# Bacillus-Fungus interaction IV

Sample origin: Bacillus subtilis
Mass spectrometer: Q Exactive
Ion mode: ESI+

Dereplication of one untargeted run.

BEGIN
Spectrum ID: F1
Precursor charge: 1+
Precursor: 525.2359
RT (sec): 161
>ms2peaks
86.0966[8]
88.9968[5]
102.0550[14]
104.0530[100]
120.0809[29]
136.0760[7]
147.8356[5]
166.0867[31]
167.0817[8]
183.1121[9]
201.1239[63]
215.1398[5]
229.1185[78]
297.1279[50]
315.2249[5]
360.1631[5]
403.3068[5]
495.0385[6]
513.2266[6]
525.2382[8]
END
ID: Likely formula C24H36N4O7S ([M+H]+, ion C24H37N4O7S+).
Candidates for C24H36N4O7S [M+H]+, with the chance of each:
  CSCCC(NC(=O)C(CCC(=O)O)NC(=O)C(N)C(C)C)C(=O)NC(Cc1ccccc1)C(=O)O (in silico) (0.16)
  none of these (0.84)
Assigned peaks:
  m/z 86.0966 C5H12N+
  m/z 102.0550 C4H8NO2+
  m/z 104.0530 C4H10NS+
  m/z 120.0809 C8H10N+
  m/z 136.0760 C8H10NO+
  m/z 166.0867 C9H12NO2+
  m/z 167.0817 C8H11N2O2+
  m/z 183.1121 C9H15N2O2+
  m/z 201.1239 C9H17N2O3+
  m/z 215.1398 C10H19N2O3+
  m/z 229.1185 C10H17N2O4+
  m/z 360.1631 C20H26NO3S+
  m/z 525.2382 C24H37N4O7S+ (precursor)

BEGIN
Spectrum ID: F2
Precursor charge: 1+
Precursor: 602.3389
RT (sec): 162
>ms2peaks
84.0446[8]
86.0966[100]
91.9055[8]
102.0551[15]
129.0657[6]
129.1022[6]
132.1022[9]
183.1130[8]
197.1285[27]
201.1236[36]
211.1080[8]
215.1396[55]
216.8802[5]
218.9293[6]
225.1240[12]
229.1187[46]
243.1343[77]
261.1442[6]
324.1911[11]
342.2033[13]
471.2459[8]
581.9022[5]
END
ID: Likely formula C27H47N5O10 ([M+H]+, ion C27H48N5O10+).
Assigned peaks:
  m/z 84.0446 C4H6NO+
  m/z 86.0966 C5H12N+
  m/z 102.0551 C4H8NO2+
  m/z 129.0657 C5H9N2O2+
  m/z 129.1022 C6H13N2O+
  m/z 132.1022 C6H14NO2+
  m/z 183.1130 C9H15N2O2+
  m/z 197.1285 C10H17N2O2+
  m/z 201.1236 C9H17N2O3+
  m/z 211.1080 C10H15N2O3+
  m/z 215.1396 C10H19N2O3+
  m/z 225.1240 C11H17N2O3+
  m/z 229.1187 C10H17N2O4+
  m/z 243.1343 C11H19N2O4+
  m/z 261.1442 C11H21N2O5+
  m/z 324.1911 C16H26N3O4+
  m/z 342.2033 C16H28N3O5+
  m/z 471.2459 C21H35N4O8+

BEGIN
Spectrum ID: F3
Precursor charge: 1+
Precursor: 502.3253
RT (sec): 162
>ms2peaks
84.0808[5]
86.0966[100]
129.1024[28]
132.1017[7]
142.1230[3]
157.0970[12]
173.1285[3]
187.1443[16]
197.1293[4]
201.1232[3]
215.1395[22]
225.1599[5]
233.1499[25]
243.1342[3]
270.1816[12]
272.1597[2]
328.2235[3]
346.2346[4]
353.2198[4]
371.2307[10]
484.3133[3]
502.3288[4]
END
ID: Likely formula C23H43N5O7 ([M+H]+, ion C23H44N5O7+). Class: Carboxylic acids and derivatives.
Assigned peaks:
  m/z 84.0808 C5H10N+
  m/z 86.0966 C5H12N+
  m/z 129.1024 C6H13N2O+
  m/z 132.1017 C6H14NO2+
  m/z 157.0970 C7H13N2O2+
  m/z 187.1443 C9H19N2O2+
  m/z 215.1395 C10H19N2O3+
  m/z 225.1599 C12H21N2O2+
  m/z 233.1499 C10H21N2O4+
  m/z 270.1816 C13H24N3O3+
  m/z 346.2346 C16H32N3O5+
  m/z 502.3288 C23H44N5O7+ (precursor)

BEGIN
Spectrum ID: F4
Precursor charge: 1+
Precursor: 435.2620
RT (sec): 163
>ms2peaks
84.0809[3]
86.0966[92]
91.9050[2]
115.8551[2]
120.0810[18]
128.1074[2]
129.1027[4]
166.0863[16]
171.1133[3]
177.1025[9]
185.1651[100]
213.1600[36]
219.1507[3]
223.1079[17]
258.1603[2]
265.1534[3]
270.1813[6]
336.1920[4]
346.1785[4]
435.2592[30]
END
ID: Likely formula C22H34N4O5 ([M+H]+, ion C22H35N4O5+).
Assigned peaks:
  m/z 86.0966 C5H12N+
  m/z 120.0810 C8H10N+
  m/z 129.1027 C6H13N2O+
  m/z 166.0863 C9H12NO2+
  m/z 177.1025 C10H13N2O+
  m/z 185.1651 C10H21N2O+
  m/z 213.1600 C11H21N2O2+
  m/z 223.1079 C11H15N2O3+
  m/z 270.1813 C13H24N3O3+
  m/z 435.2592 C22H35N4O5+ (precursor)

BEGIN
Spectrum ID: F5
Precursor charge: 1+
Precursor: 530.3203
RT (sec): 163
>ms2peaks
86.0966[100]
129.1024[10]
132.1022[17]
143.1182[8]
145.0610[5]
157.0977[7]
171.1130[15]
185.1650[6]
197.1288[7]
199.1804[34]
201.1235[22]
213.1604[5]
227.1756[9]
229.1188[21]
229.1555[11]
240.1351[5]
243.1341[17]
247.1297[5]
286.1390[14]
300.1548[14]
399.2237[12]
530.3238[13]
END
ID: Likely formula C24H43N5O8 ([M+H]+, ion C24H44N5O8+). Class: Polypeptides.
Assigned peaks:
  m/z 86.0966 C5H12N+
  m/z 129.1024 C6H13N2O+
  m/z 132.1022 C6H14NO2+
  m/z 143.1182 C7H15N2O+
  m/z 145.0610 C5H9N2O3+
  m/z 157.0977 C7H13N2O2+
  m/z 171.1130 C8H15N2O2+
  m/z 185.1650 C10H21N2O+
  m/z 197.1288 C10H17N2O2+
  m/z 199.1804 C11H23N2O+
  m/z 201.1235 C9H17N2O3+
  m/z 213.1604 C11H21N2O2+
  m/z 227.1756 C12H23N2O2+
  m/z 229.1188 C10H17N2O4+
  m/z 229.1555 C11H21N2O3+
  m/z 240.1351 C11H18N3O3+
  m/z 243.1341 C11H19N2O4+
  m/z 247.1297 C10H19N2O5+
  m/z 286.1390 C12H20N3O5+
  m/z 300.1548 C13H22N3O5+
  m/z 399.2237 C18H31N4O6+
  m/z 530.3238 C24H44N5O8+ (precursor)

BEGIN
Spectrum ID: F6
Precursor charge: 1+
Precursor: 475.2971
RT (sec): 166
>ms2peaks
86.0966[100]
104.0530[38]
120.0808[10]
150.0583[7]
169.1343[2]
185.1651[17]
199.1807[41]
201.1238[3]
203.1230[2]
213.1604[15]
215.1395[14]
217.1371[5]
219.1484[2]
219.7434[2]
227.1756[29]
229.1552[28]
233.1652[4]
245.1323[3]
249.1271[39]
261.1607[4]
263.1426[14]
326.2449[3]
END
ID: Likely formula C22H42N4O5S ([M+H]+, ion C22H43N4O5S+).
Assigned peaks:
  m/z 86.0966 C5H12N+
  m/z 104.0530 C4H10NS+
  m/z 120.0808 C8H10N+
  m/z 150.0583 C5H12NO2S+
  m/z 185.1651 C10H21N2O+
  m/z 199.1807 C11H23N2O+
  m/z 213.1604 C11H21N2O2+
  m/z 215.1395 C10H19N2O3+
  m/z 217.1371 C10H21N2OS+
  m/z 227.1756 C12H23N2O2+
  m/z 229.1552 C11H21N2O3+
  m/z 261.1607 C15H21N2O2+
  m/z 263.1426 C11H23N2O3S+

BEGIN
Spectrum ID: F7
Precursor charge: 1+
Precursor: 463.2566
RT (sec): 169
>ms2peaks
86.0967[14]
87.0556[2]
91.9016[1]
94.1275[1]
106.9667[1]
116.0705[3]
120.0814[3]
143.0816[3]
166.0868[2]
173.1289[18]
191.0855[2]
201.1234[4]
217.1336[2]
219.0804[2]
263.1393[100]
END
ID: Likely formula C23H34N4O6 ([M+H]+, ion C23H35N4O6+).
Candidates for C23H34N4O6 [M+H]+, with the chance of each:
  CCC(C)C(NC(=O)C(N)CO)C(=O)N1CCCC1C(=O)NC(Cc1ccccc1)C(=O)O (in silico) (0.09)
  CC(C)CC(NC(=O)C(N)CO)C(=O)N1CCCC1C(=O)NC(Cc1ccccc1)C(=O)O (in silico) (0.05)
  none of these (0.86)
Assigned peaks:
  m/z 86.0967 C5H12N+
  m/z 173.1289 C8H17N2O2+
  m/z 201.1234 C9H17N2O3+
  m/z 263.1393 C14H19N2O3+

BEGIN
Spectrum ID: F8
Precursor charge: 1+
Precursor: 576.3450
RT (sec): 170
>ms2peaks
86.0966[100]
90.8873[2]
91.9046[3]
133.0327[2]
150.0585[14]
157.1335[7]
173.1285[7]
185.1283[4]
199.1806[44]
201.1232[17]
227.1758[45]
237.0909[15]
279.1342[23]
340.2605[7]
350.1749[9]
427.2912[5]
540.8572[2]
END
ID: Likely formula C26H49N5O7S ([M+H]+, ion C26H50N5O7S+).
Assigned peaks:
  m/z 86.0966 C5H12N+
  m/z 150.0585 C5H12NO2S+
  m/z 157.1335 C8H17N2O+
  m/z 173.1285 C8H17N2O2+
  m/z 185.1283 C9H17N2O2+
  m/z 199.1806 C11H23N2O+
  m/z 201.1232 C9H17N2O3+
  m/z 227.1758 C12H23N2O2+
  m/z 279.1342 C14H19N2O4+
  m/z 340.2605 C18H34N3O3+
  m/z 350.1749 C14H28N3O5S+

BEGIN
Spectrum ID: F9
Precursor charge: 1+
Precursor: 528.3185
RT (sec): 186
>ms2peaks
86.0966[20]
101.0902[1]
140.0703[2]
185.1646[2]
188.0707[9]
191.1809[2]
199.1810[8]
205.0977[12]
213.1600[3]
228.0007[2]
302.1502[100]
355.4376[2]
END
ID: Likely formula C28H41N5O5 ([M+H]+, ion C28H42N5O5+).
Assigned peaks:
  m/z 86.0966 C5H12N+
  m/z 188.0707 C11H10NO2+
  m/z 199.1810 C11H23N2O+
  m/z 205.0977 C11H13N2O2+
  m/z 302.1502 C16H20N3O3+

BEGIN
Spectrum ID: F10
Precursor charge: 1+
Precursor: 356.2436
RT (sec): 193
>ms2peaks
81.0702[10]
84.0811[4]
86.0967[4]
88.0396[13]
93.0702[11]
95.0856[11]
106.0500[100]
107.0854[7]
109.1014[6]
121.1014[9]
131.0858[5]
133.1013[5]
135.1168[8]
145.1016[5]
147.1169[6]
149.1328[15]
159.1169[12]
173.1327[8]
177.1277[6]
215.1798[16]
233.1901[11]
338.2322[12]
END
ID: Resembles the [M+H]+ spectrum of FA 15:1 amide of serine (m/z 328.2482); the precursor differs by +CO. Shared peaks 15, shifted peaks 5. That gives C19H33NO5 ([M+H]+). Treat the relationship as a lead only.
Assigned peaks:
  m/z 81.0702 C6H9+
  m/z 88.0396 C3H6NO2+
  m/z 93.0702 C7H9+
  m/z 95.0856 C7H11+
  m/z 106.0500 C3H8NO3+
  m/z 107.0854 C8H11+
  m/z 109.1014 C8H13+
  m/z 121.1014 C9H13+
  m/z 135.1168 C10H15+
  m/z 149.1328 C11H17+
  m/z 177.1277 C12H17O+
  m/z 233.1901 C16H25O+
  m/z 338.2322 C19H32NO4+ loss of H2O

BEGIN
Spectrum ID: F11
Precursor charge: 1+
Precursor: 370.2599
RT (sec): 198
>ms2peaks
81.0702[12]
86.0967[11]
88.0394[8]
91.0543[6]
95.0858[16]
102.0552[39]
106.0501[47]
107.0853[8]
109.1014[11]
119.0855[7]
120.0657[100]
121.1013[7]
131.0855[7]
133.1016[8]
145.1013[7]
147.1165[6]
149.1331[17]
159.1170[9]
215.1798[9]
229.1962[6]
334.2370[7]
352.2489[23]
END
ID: Likely formula C20H35NO5 ([M+H]+, ion C20H36NO5+).
Assigned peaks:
  m/z 81.0702 C6H9+
  m/z 86.0967 C5H12N+
  m/z 88.0394 C3H6NO2+
  m/z 91.0543 C7H7+
  m/z 95.0858 C7H11+
  m/z 102.0552 C4H8NO2+
  m/z 106.0501 C3H8NO3+
  m/z 107.0853 C8H11+
  m/z 109.1014 C8H13+
  m/z 119.0855 C9H11+
  m/z 120.0657 C4H10NO3+
  m/z 121.1013 C9H13+
  m/z 131.0855 C10H11+
  m/z 133.1016 C10H13+
  m/z 145.1013 C11H13+
  m/z 147.1165 C11H15+
  m/z 149.1331 C11H17+
  m/z 159.1170 C12H15+
  m/z 229.1962 C17H25+
  m/z 334.2370 C20H32NO3+ loss of 2 H2O
  m/z 352.2489 C20H34NO4+ loss of H2O

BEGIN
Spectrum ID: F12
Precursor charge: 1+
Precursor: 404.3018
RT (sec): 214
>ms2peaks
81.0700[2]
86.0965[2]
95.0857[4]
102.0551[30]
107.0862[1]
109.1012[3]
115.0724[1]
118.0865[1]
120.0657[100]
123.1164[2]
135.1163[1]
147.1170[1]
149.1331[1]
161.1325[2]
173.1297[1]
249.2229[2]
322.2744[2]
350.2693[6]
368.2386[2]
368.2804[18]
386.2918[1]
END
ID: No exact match. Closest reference: Thr-C17:0, CCCCCCCCCCCCCCCCC(=O)NC(C(=O)O)C(C)O ([M+H]+ 372.3108), shifted by +31.9898 (+O2). 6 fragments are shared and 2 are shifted. Ion C21H42NO6+, neutral C21H41NO6. Suggests two more oxygens. The formula is firmer than the structure.
Assigned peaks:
  m/z 81.0700 C6H9+
  m/z 95.0857 C7H11+
  m/z 102.0551 C4H8NO2+
  m/z 109.1012 C8H13+
  m/z 120.0657 C4H10NO3+
  m/z 123.1164 C9H15+
  m/z 368.2804 C21H38NO4+ loss of 2 H2O
  m/z 386.2918 C21H40NO5+ loss of H2O

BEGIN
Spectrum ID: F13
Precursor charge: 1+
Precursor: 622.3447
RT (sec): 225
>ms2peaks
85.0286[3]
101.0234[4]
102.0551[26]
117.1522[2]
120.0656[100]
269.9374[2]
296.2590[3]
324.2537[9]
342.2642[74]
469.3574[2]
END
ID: Likely formula C29H51NO13 ([M+H]+, ion C29H52NO13+).
Assigned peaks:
  m/z 102.0551 C4H8NO2+
  m/z 120.0656 C4H10NO3+
  m/z 324.2537 C19H34NO3+
  m/z 342.2642 C19H36NO4+

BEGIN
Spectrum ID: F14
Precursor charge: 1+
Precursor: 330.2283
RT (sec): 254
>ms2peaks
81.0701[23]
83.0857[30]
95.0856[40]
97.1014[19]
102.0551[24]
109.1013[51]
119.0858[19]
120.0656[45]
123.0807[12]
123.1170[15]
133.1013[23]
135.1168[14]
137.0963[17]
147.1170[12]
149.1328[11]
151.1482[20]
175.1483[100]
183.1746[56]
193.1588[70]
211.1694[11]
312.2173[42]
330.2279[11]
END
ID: Likely formula C17H31NO5 ([M+H]+, ion C17H32NO5+).
Assigned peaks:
  m/z 81.0701 C6H9+
  m/z 83.0857 C6H11+
  m/z 95.0856 C7H11+
  m/z 97.1014 C7H13+
  m/z 102.0551 C4H8NO2+
  m/z 109.1013 C8H13+
  m/z 119.0858 C9H11+
  m/z 120.0656 C4H10NO3+
  m/z 123.0807 C8H11O+
  m/z 123.1170 C9H15+
  m/z 133.1013 C10H13+
  m/z 135.1168 C10H15+
  m/z 137.0963 C9H13O+
  m/z 147.1170 C11H15+
  m/z 149.1328 C11H17+
  m/z 151.1482 C11H19+
  m/z 175.1483 C13H19+
  m/z 183.1746 C12H23O+
  m/z 193.1588 C13H21O+
  m/z 211.1694 C13H23O2+
  m/z 312.2173 C17H30NO4+ loss of H2O
  m/z 330.2279 C17H32NO5+ (precursor)

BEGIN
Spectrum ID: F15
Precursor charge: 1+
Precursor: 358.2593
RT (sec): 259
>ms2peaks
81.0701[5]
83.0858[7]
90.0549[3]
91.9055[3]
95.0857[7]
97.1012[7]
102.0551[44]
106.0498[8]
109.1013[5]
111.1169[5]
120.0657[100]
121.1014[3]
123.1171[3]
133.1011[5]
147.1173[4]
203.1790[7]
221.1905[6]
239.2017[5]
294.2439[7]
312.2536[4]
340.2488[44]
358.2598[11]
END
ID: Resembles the [M+H]+ spectrum of FA 15:1 amide of threonine (m/z 342.2639); the precursor differs by +O. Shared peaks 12, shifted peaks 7. That gives C19H35NO5 ([M+H]+). Suggests an extra oxygen (hydroxylated or oxidized form). The scaffold is a hypothesis.
Assigned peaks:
  m/z 81.0701 C6H9+
  m/z 83.0858 C6H11+
  m/z 95.0857 C7H11+
  m/z 97.1012 C7H13+
  m/z 102.0551 C4H8NO2+
  m/z 109.1013 C8H13+
  m/z 111.1169 C8H15+
  m/z 120.0657 C4H10NO3+
  m/z 121.1014 C9H13+
  m/z 123.1171 C9H15+
  m/z 221.1905 C15H25O+
  m/z 239.2017 C15H27O2+
  m/z 294.2439 C18H32NO2+ loss of CH2O2 + H2O
  m/z 340.2488 C19H34NO4+ loss of H2O
  m/z 358.2598 C19H36NO5+ (precursor)

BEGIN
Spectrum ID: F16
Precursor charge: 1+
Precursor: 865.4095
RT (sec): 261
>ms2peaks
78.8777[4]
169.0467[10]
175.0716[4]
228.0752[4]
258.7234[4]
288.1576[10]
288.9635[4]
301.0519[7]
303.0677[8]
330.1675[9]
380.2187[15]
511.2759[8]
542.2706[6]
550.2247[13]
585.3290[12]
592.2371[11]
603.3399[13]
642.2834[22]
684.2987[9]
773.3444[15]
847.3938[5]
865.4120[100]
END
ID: Unassigned.

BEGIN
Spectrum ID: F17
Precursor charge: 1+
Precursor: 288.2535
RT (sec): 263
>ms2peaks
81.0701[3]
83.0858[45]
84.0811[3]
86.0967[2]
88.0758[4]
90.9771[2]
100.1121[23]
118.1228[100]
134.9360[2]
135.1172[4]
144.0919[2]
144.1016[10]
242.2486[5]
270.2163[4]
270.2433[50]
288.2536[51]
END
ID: Likely formula C16H33NO3 ([M+H]+, ion C16H34NO3+). Class: Fatty Acyls.
Assigned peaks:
  m/z 83.0858 C6H11+
  m/z 100.1121 C6H14N+
  m/z 118.1228 C6H16NO+
  m/z 135.1172 C10H15+
  m/z 144.1016 C7H14NO2+
  m/z 242.2486 C15H32NO+ loss of CH2O2
  m/z 270.2433 C16H32NO2+ loss of H2O
  m/z 288.2536 C16H34NO3+ (precursor)

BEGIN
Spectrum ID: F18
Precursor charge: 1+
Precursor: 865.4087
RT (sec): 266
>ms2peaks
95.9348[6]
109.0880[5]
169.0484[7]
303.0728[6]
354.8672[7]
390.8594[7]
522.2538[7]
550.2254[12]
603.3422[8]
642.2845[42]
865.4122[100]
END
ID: No confident match or formula.

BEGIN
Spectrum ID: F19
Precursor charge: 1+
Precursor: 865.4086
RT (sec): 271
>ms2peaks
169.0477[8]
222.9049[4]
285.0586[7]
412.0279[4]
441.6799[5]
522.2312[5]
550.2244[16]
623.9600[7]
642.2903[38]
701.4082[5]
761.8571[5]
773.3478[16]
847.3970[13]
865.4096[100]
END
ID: No annotation.

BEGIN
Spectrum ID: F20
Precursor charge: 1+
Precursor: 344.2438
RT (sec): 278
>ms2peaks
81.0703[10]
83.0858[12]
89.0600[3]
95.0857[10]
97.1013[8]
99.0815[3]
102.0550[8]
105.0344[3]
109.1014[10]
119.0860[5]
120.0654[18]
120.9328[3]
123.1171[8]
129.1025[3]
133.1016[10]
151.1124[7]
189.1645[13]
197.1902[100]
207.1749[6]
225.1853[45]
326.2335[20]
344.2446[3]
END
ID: Likely formula C18H33NO5 ([M+H]+, ion C18H34NO5+). Class: Carboxylic acids and derivatives.
Assigned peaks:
  m/z 81.0703 C6H9+
  m/z 83.0858 C6H11+
  m/z 95.0857 C7H11+
  m/z 97.1013 C7H13+
  m/z 102.0550 C4H8NO2+
  m/z 109.1014 C8H13+
  m/z 119.0860 C9H11+
  m/z 120.0654 C4H10NO3+
  m/z 123.1171 C9H15+
  m/z 133.1016 C10H13+
  m/z 151.1124 C10H15O+
  m/z 189.1645 C14H21+
  m/z 197.1902 C13H25O+
  m/z 207.1749 C14H23O+
  m/z 225.1853 C14H25O2+
  m/z 326.2335 C18H32NO4+ loss of H2O
  m/z 344.2446 C18H34NO5+ (precursor)

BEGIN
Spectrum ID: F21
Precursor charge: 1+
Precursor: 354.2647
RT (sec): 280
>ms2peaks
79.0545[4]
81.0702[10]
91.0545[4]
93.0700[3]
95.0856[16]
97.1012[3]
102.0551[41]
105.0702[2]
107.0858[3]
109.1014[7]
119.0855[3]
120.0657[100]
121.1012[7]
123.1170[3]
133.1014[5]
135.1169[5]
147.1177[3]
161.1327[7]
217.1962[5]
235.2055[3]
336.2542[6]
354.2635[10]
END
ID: Level 3: related to FA 18:2 amide of threonine, with -C2H4 (-28.0313 Da). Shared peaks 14, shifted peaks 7. So [M+H]+ of C20H35NO4. Suggests C2H4 fewer (chain two carbons shorter). The formula is firmer than the structure.
Assigned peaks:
  m/z 79.0545 C6H7+
  m/z 81.0702 C6H9+
  m/z 91.0545 C7H7+
  m/z 93.0700 C7H9+
  m/z 95.0856 C7H11+
  m/z 97.1012 C7H13+
  m/z 102.0551 C4H8NO2+
  m/z 105.0702 C8H9+
  m/z 107.0858 C8H11+
  m/z 109.1014 C8H13+
  m/z 119.0855 C9H11+
  m/z 120.0657 C4H10NO3+
  m/z 121.1012 C9H13+
  m/z 123.1170 C9H15+
  m/z 133.1014 C10H13+
  m/z 135.1169 C10H15+
  m/z 147.1177 C11H15+
  m/z 161.1327 C12H17+
  m/z 217.1962 C16H25+
  m/z 235.2055 C16H27O+
  m/z 336.2542 C20H34NO3+ loss of H2O
  m/z 354.2635 C20H36NO4+ (precursor)

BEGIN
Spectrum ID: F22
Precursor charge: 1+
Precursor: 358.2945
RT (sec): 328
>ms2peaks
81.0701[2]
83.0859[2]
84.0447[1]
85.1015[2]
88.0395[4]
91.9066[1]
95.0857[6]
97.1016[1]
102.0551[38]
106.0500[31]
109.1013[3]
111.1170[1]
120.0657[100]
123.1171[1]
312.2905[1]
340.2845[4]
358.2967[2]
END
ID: Tentative: Thr-C16:0 (C20H39NO4, [M+H]+), C(C)CCCCCCCCCCCCCC(=O)NC(C(=O)O)C(C)O, or a close isomer. The spectrum does not place double bonds or branches.
Assigned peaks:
  m/z 81.0701 C6H9+
  m/z 83.0859 C6H11+
  m/z 84.0447 C4H6NO+
  m/z 85.1015 C6H13+
  m/z 95.0857 C7H11+
  m/z 97.1016 C7H13+
  m/z 102.0551 C4H8NO2+
  m/z 109.1013 C8H13+
  m/z 120.0657 C4H10NO3+
  m/z 123.1171 C9H15+
  m/z 340.2845 C20H38NO3+ loss of H2O
  m/z 358.2967 C20H40NO4+ (precursor)
